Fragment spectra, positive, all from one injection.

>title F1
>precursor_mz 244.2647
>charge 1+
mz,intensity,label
244.2635,100,C15H34NO+ (precursor)
62.0609,53,C2H8NO+
71.0863,30,C5H11+
57.0707,29,C4H9+
85.1018,19,C6H13+
124.0872,6,
105.0339,6,
201.1274,3,
183.1168,2,
229.1220,2,
72.0896,2,
//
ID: C15H34NO+; most likely C15H33NO as [M+H]+. No structure assigned. tR 12.3 min.
Ranked candidates for C15H33NO [M+H]+: 2-(tridecan-2-ylamino)ethanol, CCCCCCCCCCCC(C)NCCO 15%; not listed 85%

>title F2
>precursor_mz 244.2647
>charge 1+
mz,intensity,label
244.2635,100,C15H34NO+ (precursor)
62.0609,45,C2H8NO+
57.0708,26,C4H9+
71.0863,25,C5H11+
85.1018,16,C6H13+
140.0787,2,
226.2531,2,
72.0897,2,
139.0755,1,
//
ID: C15H34NO+; most likely C15H33NO as [M+H]+. No structure assigned. tR 12.3 min.
Ranked candidates for C15H33NO [M+H]+: 2-(tridecan-2-ylamino)ethanol, CCCCCCCCCCCC(C)NCCO 16%; not listed 84%

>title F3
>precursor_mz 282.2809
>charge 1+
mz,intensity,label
83.0862,100,C6H11+
89.0603,98,
97.1017,96,C7H13+
69.0707,96,C5H9+
57.0707,73,C4H9+
95.0861,65,C7H11+
71.0863,56,C5H11+
81.0705,49,C6H9+
135.1170,44,C10H15+
111.1172,44,C8H15+
109.1016,41,C8H13+
121.1015,41,C9H13+
100.0761,34,C5H10NO+
151.1483,33,C11H19+
//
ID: Ion formula C18H36NO+; adduct and structure open. tR 12.3 min.

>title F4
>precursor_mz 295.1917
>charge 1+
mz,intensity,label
168.1145,100,
295.1901,99,C17H27O4+ (precursor)
193.1223,45,C12H17O2+
205.1952,37,C15H25+ loss of C2H2O4
121.1014,30,C9H13+
249.1848,25,C16H25O2+ loss of CH2O2
277.1794,21,C17H25O3+ loss of H2O
149.1325,19,C11H17+
163.1481,17,C12H19+
167.1067,17,C10H15O2+
203.1795,13,C15H23+ loss of C2H4O4
123.1171,13,C9H15+
207.1378,12,C13H19O2+ loss of C4H8O2
83.0862,12,C6H11+
//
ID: Ion formula C17H27O4+; adduct and structure open. tR 12.3 min.

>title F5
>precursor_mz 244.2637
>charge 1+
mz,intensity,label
244.2634,100,C15H34NO+ (precursor)
62.0608,49,C2H8NO+
71.0863,20,C5H11+
57.0707,19,C4H9+
85.1018,12,C6H13+
226.2526,2,
//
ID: Ion formula C15H34NO+; adduct and structure open. tR 12.4 min.

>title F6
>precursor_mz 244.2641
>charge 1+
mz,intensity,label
244.2636,100,C15H34NO+ (precursor)
62.0609,49,C2H8NO+
71.0863,21,C5H11+
57.0708,21,C4H9+
85.1019,13,C6H13+
113.0602,3,
107.0860,2,
226.2529,2,C15H32N+ loss of H2O
151.0760,2,
123.0807,2,
//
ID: C15H34NO+; most likely C15H33NO as [M+H]+. No structure assigned. tR 12.5 min.
Ranked candidates for C15H33NO [M+H]+: 2-(tridecan-2-ylamino)ethanol, CCCCCCCCCCCC(C)NCCO 15%; not listed 85%

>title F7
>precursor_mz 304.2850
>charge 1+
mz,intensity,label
122.0816,100,C4H12NO3+
74.0608,49,C3H8NO+
304.2847,43,C17H38NO3+ (precursor)
71.0863,32,C5H11+
57.0708,29,C4H9+
58.0660,27,C3H8N+
56.0504,26,C3H6N+
85.1019,19,C6H13+
256.2637,16,C16H34NO+ loss of CH4O2
149.0236,12,
118.0867,12,C5H12NO2+
86.0607,10,C4H8NO+
102.0555,7,C4H8NO2+
113.0601,7,C6H9O2+
//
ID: Ion formula C17H38NO3+; adduct and structure open. tR 12.6 min.

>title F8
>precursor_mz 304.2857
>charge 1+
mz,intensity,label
304.2845,100,C17H38NO3+ (precursor)
256.2634,84,C16H34NO+ loss of CH4O2
122.0815,22,C4H12NO3+
74.0607,18,C3H8NO+
257.2665,16,
58.0660,10,C3H8N+
88.0763,9,C4H10NO+
56.0504,9,C3H6N+
118.0866,8,C5H12NO2+
286.2739,5,C17H36NO2+ loss of H2O
57.0707,5,C4H9+
71.0863,5,C5H11+
86.0606,4,C4H8NO+
85.1018,3,
//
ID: Ion formula C17H38NO3+; adduct and structure open. tR 12.7 min.
Ranked candidates for C17H37NO3 [M+H]+: N,N-bis(2-hydroxyethyl)tridecan-1-amine oxide, CCCCCCCCCCCCC[N+]([O-])(CCO)CCO 34%; not listed 66%

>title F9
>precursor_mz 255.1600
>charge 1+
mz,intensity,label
209.1537,100,C13H21O2+ loss of CH2O2
153.0911,68,C9H13O2+
191.1431,21,C13H19O+ loss of CH2O2 + H2O
210.1570,16,
255.1590,14,C14H23O4+ (precursor)
237.1485,14,C14H21O3+ loss of H2O
107.0860,9,C8H11+
123.1171,9,C9H15+
109.1016,8,C8H13+
154.0944,7,
163.1482,7,C12H19+ loss of C2H4O4
125.0964,6,C8H13O+
173.1326,5,C13H17+ loss of CH6O4
167.1068,5,C10H15O2+ loss of C4H8O2
//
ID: C14H23O4+; most likely C14H22O4 as [M+H]+. No structure assigned. tR 12.7 min.

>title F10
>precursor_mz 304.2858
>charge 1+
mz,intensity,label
304.2845,100,C17H38NO3+ (precursor)
256.2634,86,C16H34NO+ loss of CH4O2
122.0815,23,C4H12NO3+
74.0608,19,C3H8NO+
257.2667,17,
88.0763,10,C4H10NO+
58.0660,10,C3H8N+
56.0504,9,C3H6N+
118.0866,9,C5H12NO2+
286.2740,6,C17H36NO2+ loss of H2O
57.0707,6,C4H9+
71.0863,6,C5H11+
86.0607,4,C4H8NO+
85.1018,3,
//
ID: Ion formula C17H38NO3+; adduct and structure open. tR 12.7 min.
Ranked candidates for C17H37NO3 [M+H]+: N,N-bis(2-hydroxyethyl)tridecan-1-amine oxide, CCCCCCCCCCCCC[N+]([O-])(CCO)CCO 34%; not listed 66%

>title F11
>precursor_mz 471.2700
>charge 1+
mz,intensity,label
299.2580,100,C18H35O3+
300.2614,21,
155.0104,14,C3H8O5P+
113.0601,13,C6H9O2+
95.0861,8,C7H11+
89.0604,6,C4H9O2+
71.0863,5,C5H11+
81.0706,5,C6H9+
109.1016,5,C8H13+
85.1018,4,C6H13+
83.0862,4,C6H11+
98.9847,4,H4O4P+
97.1017,4,
123.1171,4,
//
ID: Lipid LPG 15:0 (C21H43O9P, [M+H]+); chains and positions are not fixed. tR 12.7 min.

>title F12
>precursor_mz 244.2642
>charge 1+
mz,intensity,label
244.2635,100,C15H34NO+ (precursor)
62.0609,18,C2H8NO+
57.0708,10,C4H9+
226.2530,9,C15H32N+ loss of H2O
71.0863,9,C5H11+
85.1019,6,C6H13+
58.0660,2,C3H8N+
113.0603,1,
227.2566,1,
120.0811,1,
201.2404,1,
58.0741,1,
69.0705,1,
70.0659,1,
//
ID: C15H34NO+; most likely C15H33NO as [M+H]+. No structure assigned. tR 12.7 min.
Ranked candidates for C15H33NO [M+H]+: 2-(tridecan-2-ylamino)ethanol, CCCCCCCCCCCC(C)NCCO 15%; not listed 85%

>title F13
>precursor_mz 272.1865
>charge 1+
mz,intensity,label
209.1537,100,C13H21O2+ loss of CH5NO2
255.1590,40,C14H23O4+ loss of NH3
153.0911,26,C9H13O2+
210.1570,16,
191.1431,14,C13H19O+ loss of CH7NO3
237.1485,13,C14H21O3+ loss of H2O + NH3
92.0712,7,
256.1624,7,
123.1172,5,C9H15+
109.1016,4,
163.1481,3,
167.1068,3,
//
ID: Ion formula C14H26NO4+; adduct and structure open. tR 12.8 min.

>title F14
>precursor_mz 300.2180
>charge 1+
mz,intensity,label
209.1537,100,C13H21O2+ loss of C3H9NO2
102.0555,68,C4H8NO2+
105.0340,61,C7H5O+
71.0864,56,C5H11+
57.0708,55,C4H9+
89.0603,45,
153.0912,37,C9H13O2+
210.1570,36,
104.0712,35,C4H10NO2+
85.1019,33,C6H13+
255.1591,33,C14H23O4+ loss of C2H7N
173.0598,26,
120.0659,25,C4H10NO3+
211.1603,25,
//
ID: Ion formula C16H30NO4+; adduct and structure open. tR 12.8 min.

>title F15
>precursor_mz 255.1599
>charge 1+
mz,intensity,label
153.0910,100,C9H13O2+
209.1536,82,C13H21O2+ loss of CH2O2
191.1431,24,C13H19O+ loss of CH2O2 + H2O
107.0860,24,C8H11+
123.1171,15,C9H15+
109.1015,15,C8H13+
210.1568,14,
125.0963,12,C8H13O+
163.1481,12,C12H19+ loss of C2H4O4
154.0942,11,
173.1326,9,C13H17+ loss of CH6O4
237.1483,8,C14H21O3+ loss of H2O
167.1067,7,C10H15O2+ loss of C4H8O2
255.1587,7,C14H23O4+ (precursor)
//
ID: Ion formula C14H23O4+; adduct and structure open. tR 12.8 min.

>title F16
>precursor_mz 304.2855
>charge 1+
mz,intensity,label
304.2845,100,C17H38NO3+ (precursor)
256.2635,80,C16H34NO+ loss of CH4O2
122.0815,26,C4H12NO3+
74.0608,20,C3H8NO+
257.2668,15,
58.0660,10,C3H8N+
56.0504,10,C3H6N+
88.0763,8,C4H10NO+
118.0866,8,C5H12NO2+
57.0708,8,C4H9+
71.0863,7,C5H11+
286.2739,6,C17H36NO2+ loss of H2O
86.0606,4,C4H8NO+
85.1018,4,C6H13+
//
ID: Ion formula C17H38NO3+; adduct and structure open. tR 12.8 min.

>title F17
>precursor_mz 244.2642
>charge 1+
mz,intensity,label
62.0608,100,C2H8NO+
244.2634,83,C15H34NO+ (precursor)
71.0863,53,C5H11+
57.0708,52,C4H9+
85.1018,35,C6H13+
58.0660,28,C3H8N+
//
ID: Ion formula C15H34NO+; adduct and structure open. tR 12.9 min.

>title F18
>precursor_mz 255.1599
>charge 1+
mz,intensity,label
209.1537,100,C13H21O2+ loss of CH2O2
153.0910,96,C9H13O2+
191.1431,29,C13H19O+ loss of CH2O2 + H2O
123.1171,23,C9H15+
107.0860,22,C8H11+
109.1016,21,C8H13+
210.1569,17,
163.1482,14,C12H19+ loss of C2H4O4
125.0963,13,C8H13O+
173.1326,11,C13H17+ loss of CH6O4
154.0943,11,
167.1067,10,C10H15O2+ loss of C4H8O2
149.1326,9,C11H17+
237.1484,9,C14H21O3+ loss of H2O
//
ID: Ion formula C14H23O4+; adduct and structure open. tR 12.9 min.

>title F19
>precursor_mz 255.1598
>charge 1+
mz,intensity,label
209.1537,100,C13H21O2+ loss of CH2O2
153.0911,93,C9H13O2+
191.1431,29,C13H19O+ loss of CH2O2 + H2O
123.1171,22,C9H15+
109.1016,19,C8H13+
107.0860,19,C8H11+
210.1570,16,
163.1482,12,C12H19+ loss of C2H4O4
125.0964,11,C8H13O+
173.1326,10,C13H17+ loss of CH6O4
154.0944,10,
149.1326,9,C11H17+
237.1485,9,C14H21O3+ loss of H2O
167.1068,9,C10H15O2+ loss of C4H8O2
//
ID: Ion formula C14H23O4+; adduct and structure open. tR 12.9 min.

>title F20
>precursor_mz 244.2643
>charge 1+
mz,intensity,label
62.0608,100,C2H8NO+
244.2635,96,C15H34NO+ (precursor)
57.0708,47,C4H9+
71.0863,46,C5H11+
58.0660,46,C3H8N+
85.1018,30,C6H13+
124.0872,6,
226.2526,3,
//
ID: Ion formula C15H34NO+; adduct and structure open. tR 12.9 min.

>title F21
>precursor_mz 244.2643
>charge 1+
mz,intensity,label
244.2637,100,C15H34NO+ (precursor)
62.0609,77,C2H8NO+
58.0660,46,C3H8N+
71.0864,40,C5H11+
57.0708,36,C4H9+
85.1019,25,C6H13+
226.2531,3,C15H32N+ loss of H2O
//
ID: C15H34NO+; most likely C15H33NO as [M+H]+. No structure assigned. tR 12.9 min.
Ranked candidates for C15H33NO [M+H]+: 2-(tridecan-2-ylamino)ethanol, CCCCCCCCCCCC(C)NCCO 15%; not listed 85%

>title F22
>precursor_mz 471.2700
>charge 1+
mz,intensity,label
299.2581,100,C18H35O3+
300.2614,22,
113.0601,19,C6H9O2+
155.0105,15,C3H8O5P+
95.0861,8,C7H11+
89.0604,6,C4H9O2+
71.0863,5,C5H11+
81.0706,5,C6H9+
109.1016,5,C8H13+
105.0339,5,C7H5O+
85.1019,4,C6H13+
98.9847,4,H4O4P+
83.0862,4,
69.0707,3,
//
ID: Lipid LPG 15:0 (C21H43O9P, [M+H]+); chains and positions are not fixed. tR 13.0 min.

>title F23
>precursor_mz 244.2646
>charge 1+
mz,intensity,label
62.0608,100,C2H8NO+
244.2635,68,C15H34NO+ (precursor)
71.0863,33,C5H11+
57.0708,29,C4H9+
58.0660,28,C3H8N+
85.1018,21,C6H13+
//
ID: C15H34NO+; most likely C15H33NO as [M+H]+. No structure assigned. tR 13.1 min.
Ranked candidates for C15H33NO [M+H]+: 2-(tridecan-2-ylamino)ethanol, CCCCCCCCCCCC(C)NCCO 15%; not listed 85%

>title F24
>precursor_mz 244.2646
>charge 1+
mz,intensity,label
62.0609,100,C2H8NO+
244.2635,61,C15H34NO+ (precursor)
71.0863,31,C5H11+
57.0708,30,C4H9+
58.0660,28,C3H8N+
85.1018,21,C6H13+
//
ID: C15H34NO+; most likely C15H33NO as [M+H]+. No structure assigned. tR 13.1 min.
Ranked candidates for C15H33NO [M+H]+: 2-(tridecan-2-ylamino)ethanol, CCCCCCCCCCCC(C)NCCO 15%; not listed 85%

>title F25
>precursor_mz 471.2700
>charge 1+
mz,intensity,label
299.2580,100,C18H35O3+
300.2614,21,
113.0601,19,C6H9O2+
155.0104,15,C3H8O5P+
95.0861,8,C7H11+
109.1016,5,C8H13+
81.0706,5,C6H9+
71.0863,5,C5H11+
85.1018,4,C6H13+
98.9847,4,H4O4P+
83.0862,4,C6H11+
89.0603,4,
69.0707,4,
97.1017,4,
//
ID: Lipid LPG 15:0 (C21H43O9P, [M+H]+); chains and positions are not fixed. tR 13.1 min.

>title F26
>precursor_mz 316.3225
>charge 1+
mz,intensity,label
316.3210,100,C19H42NO2+ (precursor)
106.0868,77,
88.0764,24,
71.0864,18,C5H11+
57.0708,17,C4H9+
85.1019,12,C6H13+
104.0712,6,
70.0659,6,
107.0900,3,
//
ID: Ion formula C19H42NO2+; adduct and structure open. tR 13.1 min.

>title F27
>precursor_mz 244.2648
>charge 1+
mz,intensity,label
62.0609,100,C2H8NO+
244.2636,72,C15H34NO+ (precursor)
71.0864,34,C5H11+
57.0708,33,C4H9+
58.0660,29,C3H8N+
85.1019,21,C6H13+
226.2529,3,
//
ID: C15H34NO+; most likely C15H33NO as [M+H]+. No structure assigned. tR 13.2 min.
Ranked candidates for C15H33NO [M+H]+: 2-(tridecan-2-ylamino)ethanol, CCCCCCCCCCCC(C)NCCO 15%; not listed 85%

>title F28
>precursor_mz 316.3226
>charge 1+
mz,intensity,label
316.3210,100,C19H42NO2+ (precursor)
106.0867,67,
88.0764,22,
57.0708,17,C4H9+
71.0863,17,C5H11+
85.1019,12,C6H13+
70.0659,5,
107.0900,3,
//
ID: Ion formula C19H42NO2+; adduct and structure open. tR 13.2 min.

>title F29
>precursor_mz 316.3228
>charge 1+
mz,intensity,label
316.3210,100,C19H42NO2+ (precursor)
106.0867,73,
88.0764,24,
57.0708,16,C4H9+
71.0864,15,C5H11+
85.1019,11,C6H13+
104.0712,6,
70.0660,6,
107.0900,3,
//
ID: Ion formula C19H42NO2+; adduct and structure open. tR 13.2 min.

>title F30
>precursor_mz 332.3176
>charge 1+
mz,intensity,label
122.0815,100,C4H12NO3+
71.0864,65,C5H11+
57.0708,63,C4H9+
332.3159,57,C19H42NO3+ (precursor)
74.0608,51,C3H8NO+
85.1019,47,C6H13+
58.0660,29,C3H8N+
56.0504,24,C3H6N+
88.0763,22,C4H10NO+
284.2950,16,C18H38NO+ loss of CH4O2
118.0866,11,C5H12NO2+
86.0607,10,C4H8NO+
123.0850,5,
104.0710,4,C4H10NO2+
//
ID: Ion formula C19H42NO3+; adduct and structure open. tR 13.3 min.
Ranked candidates for C19H42NO3 [M]+: CCCCCCCCCCCCCCC[N+](O)(CCO)CCO (in silico) 15%; not listed 85%

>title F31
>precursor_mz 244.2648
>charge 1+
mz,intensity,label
244.2635,100,C15H34NO+ (precursor)
58.0660,78,C3H8N+
62.0608,14,C2H8NO+
226.2529,10,C15H32N+ loss of H2O
71.0863,4,C5H11+
57.0708,4,C4H9+
85.1018,3,
59.0693,3,
//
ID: C15H34NO+; most likely C15H33NO as [M+H]+. No structure assigned. tR 13.3 min.

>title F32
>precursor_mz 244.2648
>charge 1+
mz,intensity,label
244.2635,100,C15H34NO+ (precursor)
58.0660,82,C3H8N+
62.0608,14,C2H8NO+
226.2530,10,C15H32N+ loss of H2O
57.0708,5,C4H9+
71.0863,4,C5H11+
59.0693,3,
85.1018,3,
//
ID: C15H34NO+; most likely C15H33NO as [M+H]+. No structure assigned. tR 13.3 min.

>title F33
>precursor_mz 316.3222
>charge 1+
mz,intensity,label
316.3209,100,C19H42NO2+ (precursor)
106.0867,69,
88.0763,25,
71.0863,13,C5H11+
57.0708,12,C4H9+
85.1018,9,C6H13+
70.0659,7,
107.0900,3,
//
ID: Ion formula C19H42NO2+; adduct and structure open. tR 13.3 min.

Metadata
Organism or sample type: Theonella swinhoei
Acquired on: Q Exactive
Strain: yellow chemotype
Project: Theonella swinhoei (yellow chemotype) and Entotheonella enriched cell fractions
Accession: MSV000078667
